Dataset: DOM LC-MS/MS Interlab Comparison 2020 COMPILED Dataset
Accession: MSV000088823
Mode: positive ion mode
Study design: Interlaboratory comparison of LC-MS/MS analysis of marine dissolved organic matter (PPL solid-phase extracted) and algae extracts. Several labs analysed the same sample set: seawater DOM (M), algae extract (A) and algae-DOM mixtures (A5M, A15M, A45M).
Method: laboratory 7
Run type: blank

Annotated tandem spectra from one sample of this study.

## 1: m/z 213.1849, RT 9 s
69.0706;999 [C5H9+ (C8H16O2 lost)] 83.0860;792 [C6H11+ (C7H14O2 lost)] 81.0705;766 [C6H9+ (C7H16O2 lost)] 95.0859;763 [C7H11+ (C6H14O2 lost)] 84.9602;722 107.0859;676 [C8H11+ (C5H14O2 lost)] 213.1849;556 [C13H25O2+ (precursor)] 153.0549;549 153.0912;532 121.1015;529 85.0653;470 [C5H9O+ (C8H16O lost)] 88.0763;468 57.0706;467 [C4H9+ (C9H16O2 lost)] 135.1170;466 [C10H15+ (C3H10O2 lost)] 55.0550;460 [C4H7+ (C9H18O2 lost)] 71.0498;437 [C4H7O+ (C9H18O lost)] 97.1017;414 [C7H13+ (C6H12O2 lost)] 97.0652;408 [C6H9O+ (C7H16O lost)] 109.1015;391 [C8H13+ (C5H12O2 lost)] 67.0550;367 [C5H7+ (C8H18O2 lost)] 111.0444;351 93.0704;343 [C7H9+ (C6H16O2 lost)] 135.0806;326 139.0754;311 79.0549;295 [C6H7+ (C7H18O2 lost)] 71.0862;284 [C5H11+ (C8H14O2 lost)] 177.1642;272 [C13H21+ (2 H2O lost)] 111.0808;264 [C7H11O+ (C6H14O lost)] 139.0389;263 181.0854;259 109.0649;256 [C7H9O+ (C6H16O lost)] 99.0807;241 [C6H11O+ (C7H14O lost)] 125.0600;240 149.0964;230 57.0343;209 [C3H5O+ (C10H20O lost)] 125.0960;202 [C8H13O+ (C5H12O lost)]
What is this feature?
Ion C13H25O2+, likely [M+H]+ of C13H24O2; structure open.

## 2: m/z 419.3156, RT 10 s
71.0862;999 [C5H11+] 149.0234;763 [C8H5O3+] 85.1017;484 [C6H13+] 57.0707;445 [C4H9+] 167.0337;49 [C8H7O4+] 127.1490;42 [C9H19+] 388.9313;27 107.0497;26 76.9200;25 141.0912;24
What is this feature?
The ion is C26H43O4+. Likely class: Benzene and substituted derivatives.

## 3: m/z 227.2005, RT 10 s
69.0706;999 [C5H9+ (C9H18O2 lost)] 224.9273;984 95.0859;749 [C7H11+ (C7H16O2 lost)] 83.0860;734 [C6H11+ (C8H16O2 lost)] 109.1015;686 [C8H13+ (C6H14O2 lost)] 121.1015;679 [C9H13+ (C5H14O2 lost)] 81.0704;669 [C6H9+ (C8H18O2 lost)] 107.0858;622 [C8H11+ (C6H16O2 lost)] 227.1998;600 [C14H27O2+ (precursor)] 93.0703;567 [C7H9+ (C7H18O2 lost)] 97.1016;488 [C7H13+ (C7H14O2 lost)] 167.0703;476 67.0548;454 [C5H7+ (C9H20O2 lost)] 57.0707;444 [C4H9+ (C10H18O2 lost)] 149.0964;430 55.0550;430 [C4H7+ (C10H20O2 lost)] 167.1064;428 71.0498;376 [C4H7O+ (C10H20O lost)] 135.1167;357 139.0755;353 123.0807;345 [C8H11O+ (C6H16O lost)] 71.0861;343 [C5H11+ (C9H16O2 lost)] 149.1323;337 [C11H17+ (C3H10O2 lost)] 85.0653;323 [C5H9O+ (C9H18O lost)] 153.0549;315 97.0650;305 [C6H9O+ (C8H18O lost)] 111.0807;297 [C7H11O+ (C7H16O lost)] 79.0548;271 [C6H7+ (C8H20O2 lost)] 149.0600;252 153.0912;245 121.0649;245 125.0599;241 155.9747;240 195.1018;227 84.9602;226 111.0444;226
What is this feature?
Ion C14H27O2+, likely [M+H]+ of C14H26O2; structure open.

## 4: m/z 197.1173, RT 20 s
179.1067;999 [C11H15O2+ (H2O lost)] 197.1169;987 [C11H17O3+ (precursor)] 137.0598;619 [C8H9O2+ (C3H8O lost)] 95.0859;603 [C7H11+ (C4H6O3 lost)] 133.1013;512 [C10H13+ (CH2O2 + H2O lost)] 137.0961;478 [C9H13O+ (C2H4O2 lost)] 123.0806;464 [C8H11O+ (C3H6O2 lost)] 81.0704;447 [C6H9+ (C5H8O3 lost)] 135.1169;427 [C10H15+ (CH2O3 lost)] 109.1014;415 [C8H13+ (C3H4O3 lost)] 109.0651;408 [C7H9O+ (C4H8O2 lost)] 107.0859;403 [C8H11+ (C3H6O3 lost)] 119.0858;345 [C9H11+ (C2H6O3 lost)] 151.0755;316 [C9H11O2+ (C2H6O lost)] 161.0963;316 [C11H13O+ (2 H2O lost)] 151.1117;267 [C10H15O+ (CH2O2 lost)] 95.0496;257 [C6H7O+ (C5H10O2 lost)] 93.0704;237 [C7H9+ (C4H8O3 lost)] 57.0707;211 [C4H9+ (C7H8O3 lost)] 105.0702;202 [C8H9+ (C3H8O3 lost)] 67.0549;200 [C5H7+ (C6H10O3 lost)] 71.0498;188 [C4H7O+ (C7H10O2 lost)] 69.0706;178 [C5H9+ (C6H8O3 lost)] 91.0546;171 [C7H7+ (C4H10O3 lost)] 123.0441;162 [C7H7O2+ (C4H10O lost)] 179.0709;160 99.0445;158 [C5H7O2+ (C6H10O lost)] 165.0913;152 [C10H13O2+ (CH4O lost)] 165.0547;152 123.1169;148 [C9H15+ (C2H2O3 lost)] 113.0600;136 [C6H9O2+ (C5H8O lost)] 85.0653;133 [C5H9O+ (C6H8O2 lost)] 155.0702;129 [C8H11O3+ (C3H6 lost)] 83.0861;120 [C6H11+ (C5H6O3 lost)] 97.0653;111 [C6H9O+ (C5H8O2 lost)] 79.0548;109 [C6H7+ (C5H10O3 lost)]
What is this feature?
Ion C11H17O3+, likely [M+H]+ of C11H16O3; structure open.
Structure candidates for C11H16O3 [M+H]+, most likely first: Loliolide, CC1(C)CC(O)CC2(C)OC(=O)C=C12: 0.14; none of these: 0.86

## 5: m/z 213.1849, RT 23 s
69.0705;999 [C5H9+ (C8H16O2 lost)] 95.0859;880 [C7H11+ (C6H14O2 lost)] 107.0858;761 [C8H11+ (C5H14O2 lost)] 83.0861;756 [C6H11+ (C7H14O2 lost)] 81.0704;741 [C6H9+ (C7H16O2 lost)] 121.1013;617 93.0702;606 [C7H9+ (C6H16O2 lost)] 84.9600;581 153.0911;580 88.0762;560 153.0547;543 213.1849;543 [C13H25O2+ (precursor)] 57.0706;532 [C4H9+ (C9H16O2 lost)] 109.1015;497 [C8H13+ (C5H12O2 lost)] 135.1170;495 [C10H15+ (C3H10O2 lost)] 71.0498;477 [C4H7O+ (C9H18O lost)] 67.0549;465 [C5H7+ (C8H18O2 lost)] 85.0653;464 [C5H9O+ (C8H16O lost)] 97.0652;463 [C6H9O+ (C7H16O lost)] 135.0805;437 55.0550;430 [C4H7+ (C9H18O2 lost)] 97.1015;428 [C7H13+ (C6H12O2 lost)] 125.0599;363 195.1014;354 79.0549;330 [C6H7+ (C7H18O2 lost)] 71.0862;327 [C5H11+ (C8H14O2 lost)] 99.0808;307 [C6H11O+ (C7H14O lost)] 57.0343;305 [C3H5O+ (C10H20O lost)] 125.0963;305 [C8H13O+ (C5H12O lost)] 181.0856;303 177.1641;294 [C13H21+ (2 H2O lost)] 111.0808;293 [C7H11O+ (C6H14O lost)] 83.0496;276 [C5H7O+ (C8H18O lost)] 177.0912;270 139.0392;257 139.0755;252
Best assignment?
Ion C13H25O2+, likely [M+H]+ of C13H24O2; structure open.

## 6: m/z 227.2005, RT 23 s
69.0705;999 [C5H9+ (C9H18O2 lost)] 95.0859;848 [C7H11+ (C7H16O2 lost)] 83.0861;685 [C6H11+ (C8H16O2 lost)] 121.1014;600 [C9H13+ (C5H14O2 lost)] 107.0859;572 [C8H11+ (C6H16O2 lost)] 93.0702;559 [C7H9+ (C7H18O2 lost)] 109.1014;527 [C8H13+ (C6H14O2 lost)] 81.0704;507 [C6H9+ (C8H18O2 lost)] 227.1999;499 [C14H27O2+ (precursor)] 167.0701;483 97.1018;472 [C7H13+ (C7H14O2 lost)] 55.0550;453 [C4H7+ (C10H20O2 lost)] 57.0707;434 [C4H9+ (C10H18O2 lost)] 167.1069;400 67.0549;390 [C5H7+ (C9H20O2 lost)] 149.0962;389 224.9273;379 71.0499;360 [C4H7O+ (C10H20O lost)] 97.0656;325 [C6H9O+ (C8H18O lost)] 149.1325;321 [C11H17+ (C3H10O2 lost)] 85.0652;318 [C5H9O+ (C9H18O lost)] 135.1168;275 71.0859;264 [C5H11+ (C9H16O2 lost)] 123.0804;263 [C8H11O+ (C6H16O lost)] 153.0547;254 125.0598;249 153.0915;241 79.0546;240 [C6H7+ (C8H20O2 lost)] 99.0811;233 [C6H11O+ (C8H16O lost)] 139.0750;225 125.0962;220 [C8H13O+ (C6H14O lost)] 111.0445;218 111.0808;209 [C7H11O+ (C7H16O lost)] 85.1018;193 [C6H13+ (C8H14O2 lost)] 90.9770;192 109.0651;191 [C7H9O+ (C7H18O lost)]
Annotation?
Ion C14H27O2+, likely [M+H]+ of C14H26O2; structure open.

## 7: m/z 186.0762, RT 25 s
126.0551;999 [C6H8NO2+ (C2H4O2 lost)] 144.0657;569 [C6H10NO3+ (C2H2O lost)] 98.0603;337 [C5H8NO+ (C3H4O3 lost)] 186.0760;301 [C8H12NO4+ (precursor)] 84.9602;280 84.0449;240 [C4H6NO+ (C4H6O3 lost)] 168.0650;181 163.0023;137 135.0078;129 60.0451;123 [C2H6NO+ (C6H6O3 lost)] 138.0547;122 [C7H8NO2+ (CH4O2 lost)] 127.0391;121 [C6H7O3+ (C2H5NO lost)] 140.0703;108 [C7H10NO2+ (CH2O2 lost)] 154.0495;99 [C7H8NO3+ (CH4O lost)] 102.9703;97 150.9674;93 81.0704;88 [C6H9+ (C2H3NO4 lost)] 99.0443;83 [C5H7O2+ (C3H5NO2 lost)] 114.0550;83 [C5H8NO2+ (C3H4O2 lost)] 120.9809;82 168.1019;81 112.0759;80 [C6H10NO+ (C2H2O3 lost)] 83.0497;77 [C5H7O+ (C3H5NO3 lost)] 70.0659;75 [C4H8N+ (C4H4O4 lost)] 126.0914;73 55.0549;73 [C4H7+ (C4H5NO4 lost)] 97.0651;72 [C6H9O+ (C2H3NO3 lost)] 72.0450;70 [C3H6NO+ (C5H6O3 lost)] 112.0398;68 [C5H6NO2+ (C3H6O2 lost)] 134.9723;66 67.0548;66 [C5H7+ (C3H5NO4 lost)] 98.0686;65 71.0498;65 [C4H7O+ (C4H5NO3 lost)] 93.0579;65 181.0119;63 125.0597;63 [C7H9O2+ (CH3NO2 lost)]
Which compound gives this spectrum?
The ion is C8H12NO4+.

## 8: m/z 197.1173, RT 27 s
179.1067;999 [C11H15O2+ (H2O lost)] 197.1170;888 [C11H17O3+ (precursor)] 137.0599;556 [C8H9O2+ (C3H8O lost)] 137.0962;469 [C9H13O+ (C2H4O2 lost)] 95.0860;464 [C7H11+ (C4H6O3 lost)] 135.1169;458 [C10H15+ (CH2O3 lost)] 107.0859;428 [C8H11+ (C3H6O3 lost)] 133.1013;423 [C10H13+ (CH2O2 + H2O lost)] 81.0704;388 [C6H9+ (C5H8O3 lost)] 109.0652;363 [C7H9O+ (C4H8O2 lost)] 123.0807;361 [C8H11O+ (C3H6O2 lost)] 109.1015;332 [C8H13+ (C3H4O3 lost)] 119.0857;290 [C9H11+ (C2H6O3 lost)] 161.0963;286 [C11H13O+ (2 H2O lost)] 151.1119;251 [C10H15O+ (CH2O2 lost)] 151.0756;241 [C9H11O2+ (C2H6O lost)] 93.0704;232 [C7H9+ (C4H8O3 lost)] 95.0496;201 [C6H7O+ (C5H10O2 lost)] 57.0707;171 [C4H9+ (C7H8O3 lost)] 69.0706;171 [C5H9+ (C6H8O3 lost)] 67.0549;169 [C5H7+ (C6H10O3 lost)] 71.0498;167 [C4H7O+ (C7H10O2 lost)] 105.0703;167 [C8H9+ (C3H8O3 lost)] 165.0546;164 165.0910;164 [C10H13O2+ (CH4O lost)] 91.0547;145 [C7H7+ (C4H10O3 lost)] 83.0862;120 [C6H11+ (C5H6O3 lost)] 123.0445;119 [C7H7O2+ (C4H10O lost)] 155.0705;116 [C8H11O3+ (C3H6 lost)] 179.0712;113 85.0654;112 [C5H9O+ (C6H8O2 lost)] 99.0445;108 [C5H7O2+ (C6H10O lost)] 123.1171;105 [C9H15+ (C2H2O3 lost)] 57.0343;93 [C3H5O+ (C8H12O2 lost)] 113.0602;92 [C6H9O2+ (C5H8O lost)] 83.0496;91 [C5H7O+ (C6H10O2 lost)]
What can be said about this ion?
Ion C11H17O3+, likely [M+H]+ of C11H16O3; structure open.
Structure candidates for C11H16O3 [M+H]+, most likely first: Loliolide, CC1(C)CC(O)CC2(C)OC(=O)C=C12: 0.14; none of these: 0.86

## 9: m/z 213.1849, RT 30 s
69.0705;999 [C5H9+ (C8H16O2 lost)] 84.9602;946 95.0859;917 [C7H11+ (C6H14O2 lost)] 107.0859;897 [C8H11+ (C5H14O2 lost)] 81.0704;875 [C6H9+ (C7H16O2 lost)] 88.0761;806 83.0861;703 [C6H11+ (C7H14O2 lost)] 153.0909;605 121.1015;604 93.0704;599 [C7H9+ (C6H16O2 lost)] 213.1850;579 [C13H25O2+ (precursor)] 97.1016;560 [C7H13+ (C6H12O2 lost)] 71.0498;525 [C4H7O+ (C9H18O lost)] 153.0551;522 135.1168;518 [C10H15+ (C3H10O2 lost)] 55.0550;495 [C4H7+ (C9H18O2 lost)] 57.0707;434 [C4H9+ (C9H16O2 lost)] 67.0548;433 [C5H7+ (C8H18O2 lost)] 135.0804;382 79.0548;373 [C6H7+ (C7H18O2 lost)] 109.1015;371 [C8H13+ (C5H12O2 lost)] 85.0654;370 [C5H9O+ (C8H16O lost)] 83.0498;341 [C5H7O+ (C8H18O lost)] 97.0653;322 [C6H9O+ (C7H16O lost)] 125.0961;317 [C8H13O+ (C5H12O lost)] 149.0965;316 111.0807;311 [C7H11O+ (C6H14O lost)] 139.0753;309 195.1012;282 111.0446;273 71.0861;270 [C5H11+ (C8H14O2 lost)] 181.0860;270 167.1066;268 125.0600;261 99.0807;260 [C6H11O+ (C7H14O lost)] 177.0907;260
Best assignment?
Ion C13H25O2+, likely [M+H]+ of C13H24O2; structure open.

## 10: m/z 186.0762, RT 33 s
126.0551;999 [C6H8NO2+ (C2H4O2 lost)] 144.0655;696 [C6H10NO3+ (C2H2O lost)] 98.0605;441 [C5H8NO+ (C3H4O3 lost)] 162.9925;329 186.0762;295 [C8H12NO4+ (precursor)] 84.9602;292 168.0645;202 127.0389;165 [C6H7O3+ (C2H5NO lost)] 60.0452;144 [C2H6NO+ (C6H6O3 lost)] 102.9708;136 84.0450;130 [C4H6NO+ (C4H6O3 lost)] 57.0707;108 [C4H9+ (C4H3NO4 lost)] 150.9672;105 85.0289;104 [C4H5O2+ (C4H7NO2 lost)] 154.0492;103 71.0498;103 [C4H7O+ (C4H5NO3 lost)] 81.0705;100 [C6H9+ (C2H3NO4 lost)] 88.0761;97 [C4H10NO+ (C4H2O3 lost)] 99.0444;93 [C5H7O2+ (C3H5NO2 lost)] 135.0078;93 126.0916;89 69.0705;89 [C5H9+ (C3H3NO4 lost)] 83.0859;87 [C6H11+ (C2HNO4 lost)] 72.0450;86 [C3H6NO+ (C5H6O3 lost)] 112.0393;86 [C5H6NO2+ (C3H6O2 lost)] 55.0550;85 [C4H7+ (C4H5NO4 lost)] 163.0196;84 140.0704;82 [C7H10NO2+ (CH2O2 lost)] 108.0888;82 162.9672;80 125.0599;79 [C7H9O2+ (CH3NO2 lost)] 154.0860;77 168.1012;77 97.0288;77 [C5H5O2+ (C3H7NO2 lost)] 154.0597;76 112.0758;74 [C6H10NO+ (C2H2O3 lost)]
What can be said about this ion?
The ion is C8H12NO4+.

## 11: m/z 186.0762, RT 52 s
126.0552;999 [C6H8NO2+ (C2H4O2 lost)] 144.0656;651 [C6H10NO3+ (C2H2O lost)] 186.0754;425 [C8H12NO4+ (precursor)] 98.0603;302 [C5H8NO+ (C3H4O3 lost)] 84.0449;289 [C4H6NO+ (C4H6O3 lost)] 131.9742;256 84.9603;220 168.0645;216 56.9657;164 144.9976;149 60.0451;145 [C2H6NO+ (C6H6O3 lost)] 112.0759;124 [C6H10NO+ (C2H2O3 lost)] 55.0549;118 [C4H7+ (C4H5NO4 lost)] 113.9639;116 138.0549;115 [C7H8NO2+ (CH4O2 lost)] 135.0077;108 150.9677;101 133.9649;98 99.0442;91 [C5H7O2+ (C3H5NO2 lost)] 102.9705;88 162.9674;85 70.0658;84 [C4H8N+ (C4H4O4 lost)] 153.0177;83 126.0917;80 80.0501;77 [C5H6N+ (C3H6O4 lost)] 81.0706;76 [C6H9+ (C2H3NO4 lost)] 176.0235;75 154.0494;75 [C7H8NO3+ (CH4O lost)] 163.0025;75 85.0287;71 [C4H5O2+ (C4H7NO2 lost)] 137.0122;71 97.0651;70 [C6H9O+ (C2H3NO3 lost)] 111.0443;69 [C6H7O2+ (C2H5NO2 lost)] 140.0703;68 [C7H10NO2+ (CH2O2 lost)] 69.0706;67 [C5H9+ (C3H3NO4 lost)] 57.0706;66 [C4H9+ (C4H3NO4 lost)]
Best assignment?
The ion is C8H12NO4+.

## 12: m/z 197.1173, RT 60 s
179.1067;999 [C11H15O2+ (H2O lost)] 197.1170;835 [C11H17O3+ (precursor)] 135.1169;448 [C10H15+ (CH2O3 lost)] 137.0961;415 [C9H13O+ (C2H4O2 lost)] 137.0598;406 [C8H9O2+ (C3H8O lost)] 133.1013;405 [C10H13+ (CH2O2 + H2O lost)] 107.0859;399 [C8H11+ (C3H6O3 lost)] 95.0859;337 [C7H11+ (C4H6O3 lost)] 123.0806;326 [C8H11O+ (C3H6O2 lost)] 81.0704;305 [C6H9+ (C5H8O3 lost)] 161.0962;277 [C11H13O+ (2 H2O lost)] 109.1014;257 [C8H13+ (C3H4O3 lost)] 119.0857;238 [C9H11+ (C2H6O3 lost)] 109.0651;221 [C7H9O+ (C4H8O2 lost)] 151.0754;204 [C9H11O2+ (C2H6O lost)] 93.0702;194 [C7H9+ (C4H8O3 lost)] 151.1120;191 [C10H15O+ (CH2O2 lost)] 95.0495;168 [C6H7O+ (C5H10O2 lost)] 165.0910;152 [C10H13O2+ (CH4O lost)] 105.0703;146 [C8H9+ (C3H8O3 lost)] 91.0547;135 [C7H7+ (C4H10O3 lost)] 71.0498;129 [C4H7O+ (C7H10O2 lost)] 165.0546;129 67.0550;128 [C5H7+ (C6H10O3 lost)] 123.0442;122 [C7H7O2+ (C4H10O lost)] 57.0707;106 [C4H9+ (C7H8O3 lost)] 85.0652;106 [C5H9O+ (C6H8O2 lost)] 179.0715;105 69.0705;101 [C5H9+ (C6H8O3 lost)] 99.0444;87 [C5H7O2+ (C6H10O lost)] 79.0548;80 [C6H7+ (C5H10O3 lost)] 155.0701;78 [C8H11O3+ (C3H6 lost)] 113.0598;77 [C6H9O2+ (C5H8O lost)] 123.1170;72 [C9H15+ (C2H2O3 lost)] 127.0753;71 [C7H11O2+ (C4H6O lost)] 121.0649;68 [C8H9O+ (C3H8O2 lost)]
Which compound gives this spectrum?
Ion C11H17O3+, likely [M+H]+ of C11H16O3; structure open.
Structure candidates for C11H16O3 [M+H]+, most likely first: Loliolide, CC1(C)CC(O)CC2(C)OC(=O)C=C12: 0.30; none of these: 0.70

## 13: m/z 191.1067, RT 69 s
191.1063;999 [C12H15O2+ (precursor)] 145.1013;351 [C11H13+ (CH2O2 lost)] 173.0960;303 [C12H13O+ (H2O lost)] 131.0856;293 [C10H11+ (C2H4O2 lost)] 163.0753;288 [C10H11O2+ (C2H4 lost)] 121.1014;277 [C9H13+ (C3H2O2 lost)] 163.1117;252 [C11H15O+ (CO lost)] 167.9769;235 107.0859;234 [C8H11+ (C4H4O2 lost)] 135.1171;229 [C10H15+ (C2O2 lost)] 149.0959;228 [C10H13O+ (C2H2O lost)] 173.0594;222 135.0805;199 [C9H11O+ (C3H4O lost)] 93.0703;193 [C7H9+ (C5H6O2 lost)] 145.0647;186 [C10H9O+ (C2H6O lost)] 117.0701;175 [C9H9+ (C3H6O2 lost)] 121.0652;146 [C8H9O+ (C4H6O lost)] 119.0859;145 [C9H11+ (C3H4O2 lost)] 105.0703;144 [C8H9+ (C4H6O2 lost)] 167.9515;141 139.9823;135 81.0704;116 [C6H9+ (C6H6O2 lost)] 149.0592;116 [C9H9O2+ (C3H6 lost)] 79.0548;115 [C6H7+ (C6H8O2 lost)] 173.1323;111 91.0545;105 [C7H7+ (C5H8O2 lost)] 95.0858;88 [C7H11+ (C5H4O2 lost)] 181.0380;86 133.1010;79 [C10H13+ (C2H2O2 lost)] 149.1323;79 147.1164;74 [C11H15+ (CO2 lost)] 109.1010;69 [C8H13+ (C4H2O2 lost)] 147.0799;68 [C10H11O+ (C2H4O lost)] 116.9660;65 168.0243;64 140.0300;64
What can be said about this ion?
The ion is C12H15O2+.

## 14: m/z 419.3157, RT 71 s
71.0862;999 [C5H11+] 149.0233;764 [C8H5O3+] 85.1017;568 [C6H13+] 57.0706;412 [C4H9+] 167.0343;74 [C8H7O4+] 127.1483;56 [C9H19+] 90.9774;29 387.7519;25
Identity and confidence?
The ion is C26H43O4+. Likely class: Benzene and substituted derivatives.

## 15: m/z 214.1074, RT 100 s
168.1019;999 [C9H14NO2+ (CH2O2 lost)] 214.1073;845 [C10H16NO4+ (precursor)] 122.0966;559 [C8H12N+ (C2H4O4 lost)] 80.0500;200 [C5H6N+ (C5H10O4 lost)] 150.0914;200 [C9H12NO+ (CH2O2 + H2O lost)] 126.0551;188 [C6H8NO2+ (C4H8O2 lost)] 74.0242;178 [C2H4NO2+ (C8H12O2 lost)] 95.0859;136 [C7H11+ (C3H5NO4 lost)] 196.0969;129 [C10H14NO3+ (H2O lost)] 154.0861;112 [C8H12NO2+ (*C1C(C(=C)C)CNC1C(=O)O)] 123.0806;92 [C8H11O+ (C2H5NO3 lost)] 112.0395;58 [C5H6NO2+ (C5H10O2 lost)] 88.0397;47 [C3H6NO2+ (C7H10O2 lost)] 81.0704;32 [C6H9+ (C4H7NO4 lost)] 141.0005;30 108.0813;28 [C7H10N+ (C3H6O4 lost)] 99.0809;27 [C6H11O+ (C4H5NO3 lost)] 84.0447;23 [C4H6NO+ (C6H10O3 lost)] 109.0650;22 [C7H9O+ (C3H7NO3 lost)] 141.0907;21 [C8H13O2+ (C2H3NO2 lost)]
Annotation?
C10H15NO4, seen as [M+H]+. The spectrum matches kainic acid, C=C(C)C1CNC(C(=O)O)C1CC(=O)O (MSI level 2). Isomers are not excluded.

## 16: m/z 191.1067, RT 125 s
191.1061;999 [C12H15O2+ (precursor)] 145.1012;524 [C11H13+ (CH2O2 lost)] 163.0754;424 [C10H11O2+ (C2H4 lost)] 167.9772;375 121.1012;327 [C9H13+ (C3H2O2 lost)] 131.0857;313 [C10H11+ (C2H4O2 lost)] 173.0959;309 [C12H13O+ (H2O lost)] 149.0962;286 [C10H13O+ (C2H2O lost)] 173.0598;249 139.9822;240 163.1121;235 [C11H15O+ (CO lost)] 107.0858;234 [C8H11+ (C4H4O2 lost)] 135.0809;228 [C9H11O+ (C3H4O lost)] 135.1168;224 [C10H15+ (C2O2 lost)] 145.0651;185 [C10H9O+ (C2H6O lost)] 91.0548;183 [C7H7+ (C5H8O2 lost)] 149.0600;178 [C9H9O2+ (C3H6 lost)] 121.0648;170 [C8H9O+ (C4H6O lost)] 173.1328;158 105.0702;158 [C8H9+ (C4H6O2 lost)] 93.0702;158 [C7H9+ (C5H6O2 lost)] 117.0703;157 [C9H9+ (C3H6O2 lost)] 119.0858;152 [C9H11+ (C3H4O2 lost)] 116.9660;147 107.0492;135 [C7H7O+ (C5H8O lost)] 167.9502;134 95.0856;131 [C7H11+ (C5H4O2 lost)] 181.0377;128 79.0546;128 [C6H7+ (C6H8O2 lost)] 168.0243;117 109.1010;104 [C8H13+ (C4H2O2 lost)] 140.0294;100 133.1007;99 [C10H13+ (C2H2O2 lost)] 81.0702;96 [C6H9+ (C6H6O2 lost)] 147.0798;89 147.1164;87 [C11H15+ (CO2 lost)]
What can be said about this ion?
The ion is C12H15O2+.

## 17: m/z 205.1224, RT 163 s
205.1216;999 [C13H17O2+ (precursor)] 145.1011;367 [C11H13+ (C2H4O2 lost)] 159.1171;335 [C12H15+ (CH2O2 lost)] 187.0753;320 131.0855;288 [C10H11+ (C3H6O2 lost)] 149.0233;285 177.0909;284 [C11H13O2+ (C2H4 lost)] 159.0804;267 [C11H11O+ (C2H6O lost)] 187.1120;265 [C13H15O+ (H2O lost)] 121.0651;262 [C8H9O+ (C5H8O lost)] 163.0756;241 [C10H11O2+ (C3H6 lost)] 163.1124;235 [C11H15O+ (C2H2O lost)] 145.0648;216 [C10H9O+ (C3H8O lost)] 107.0857;207 [C8H11+ (C5H6O2 lost)] 135.0806;190 [C9H11O+ (C4H6O lost)] 121.1013;188 [C9H13+ (C4H4O2 lost)] 135.1168;185 [C10H15+ (C3H2O2 lost)] 84.9601;185 177.1279;176 [C12H17O+ (CO lost)] 149.0963;165 [C10H13O+ (C3H4O lost)] 105.0700;160 [C8H9+ (C5H8O2 lost)] 90.9770;158 117.0701;133 [C9H9+ (C4H8O2 lost)] 119.0859;130 [C9H11+ (C4H6O2 lost)] 133.1011;118 [C10H13+ (C3H4O2 lost)] 161.0961;117 [C11H13O+ (C2H4O lost)] 93.0704;116 [C7H9+ (C6H8O2 lost)] 187.1484;111 91.0544;111 [C7H7+ (C6H10O2 lost)] 146.9614;109 149.1324;107 [C11H17+ (C2O2 lost)] 177.0548;102 149.0597;86 [C9H9O2+ (C4H8 lost)] 133.0651;84 [C9H9O+ (C4H8O lost)] 95.0495;81 [C6H7O+ (C7H10O lost)] 81.0703;77 [C6H9+ (C7H8O2 lost)]
Which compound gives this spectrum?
The ion is C13H17O2+.

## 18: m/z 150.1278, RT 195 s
91.0546;999 [C7H7+ (C3H9N lost)] 119.0856;470 [C9H11+ (CH5N lost)] 150.1277;137 [C10H16N+ (precursor)]
Annotation?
The ion is C10H16N+. Likely class: Benzene and substituted derivatives.
